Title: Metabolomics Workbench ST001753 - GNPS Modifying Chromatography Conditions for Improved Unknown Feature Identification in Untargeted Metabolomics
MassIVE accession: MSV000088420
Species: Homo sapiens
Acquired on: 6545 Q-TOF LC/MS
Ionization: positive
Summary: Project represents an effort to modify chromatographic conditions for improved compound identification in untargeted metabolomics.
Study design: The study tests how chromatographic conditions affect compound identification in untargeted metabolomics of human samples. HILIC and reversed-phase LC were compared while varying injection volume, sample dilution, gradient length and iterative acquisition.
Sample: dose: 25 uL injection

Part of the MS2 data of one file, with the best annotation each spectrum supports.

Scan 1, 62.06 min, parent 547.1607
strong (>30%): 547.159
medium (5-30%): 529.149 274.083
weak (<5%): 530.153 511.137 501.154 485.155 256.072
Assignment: C30H27O10+; most likely C30H26O10 as [M+H]+. No structure assigned. Class: Naphthopyrans.
Structure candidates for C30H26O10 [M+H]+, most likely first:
- Chaetochromin, CC1Oc2cc3c(-c4c(O)cc(O)c5c(O)c6c(cc45)OC(C)C(C)C6=O)c(O)cc(O)c3c(O)c2C(=O)C1C, p=0.30
- Vioxanthin, COc1cc2cc3c(c(O)c2c(O)c1-c1c(OC)cc2cc4c(c(O)c2c1O)C(=O)OC(C)C4)C(=O)OC(C)C3, p=0.21
- Pigmentosin A, COc1cc(O)c2c(O)c3c(cc2c1-c1c(OC)cc(O)c2c(O)c4c(cc12)CC(C)OC4=O)CC(C)OC3=O, p=0.19
- CC1(O)CC(=O)c2c(cc3c(-c4c(O)cc(O)c5c(O)c6c(cc45)CC(C)(O)CC6=O)c(O)cc(O)c3c2O)C1, p=0.04
- none of these, p=0.26
Peaks:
- 274.083: C15H14O5+•
- 501.154: C29H25O8+ (CH2O2 lost)
- 511.137: C30H23O8+ (2 H2O lost)
- 529.149: C30H25O9+ (H2O lost)
- 547.159: precursor

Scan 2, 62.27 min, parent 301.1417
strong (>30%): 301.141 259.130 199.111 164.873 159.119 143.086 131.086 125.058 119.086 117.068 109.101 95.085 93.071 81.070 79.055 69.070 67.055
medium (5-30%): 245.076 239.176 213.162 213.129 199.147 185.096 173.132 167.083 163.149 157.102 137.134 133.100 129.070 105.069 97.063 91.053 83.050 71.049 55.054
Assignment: Composition C16H22NaO4+; not identified further.
Peaks:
- 55.054: C4H7+
- 67.055: C5H7+
- 69.070: C5H9+
- 71.049: C4H7O+
- 79.055: C6H7+
- 81.070: C6H9+
- 83.050: C5H7O+
- 91.053: C7H7+
- 95.085: C7H11+
- 105.069: C8H9+ (C8H13NaO4 lost)
- 109.101: C8H13+ (C8H9NaO4 lost)
- 119.086: C9H11+ (C7H11NaO4 lost)
- 125.058: C5H10NaO2+ (C11H12O2 lost)
- 129.070: C10H9+ (C6H13NaO4 lost)
- 131.086: C10H11+ (C6H11NaO4 lost)
- 143.086: C11H11+ (C5H11NaO4 lost)
- 173.132: C13H17+ (C3H5NaO4 lost)
- 185.096: C13H13O+ (C3H9NaO3 lost)
- 199.111: C14H15O+ (C2H7NaO3 lost)
- 199.147: C15H19+ (CH3NaO4 lost)
- 259.130: C14H20NaO3+ (C2H2O lost)
- 301.141: precursor

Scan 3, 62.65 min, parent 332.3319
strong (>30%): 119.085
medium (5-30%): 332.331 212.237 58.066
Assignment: Composition C23H42N+; not identified further. Class: Benzene and substituted derivatives.
Peaks:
- 58.066: C3H8N+
- 119.085: C9H11+
- 212.237: C14H30N+ (C9H12 lost)
- 332.331: precursor
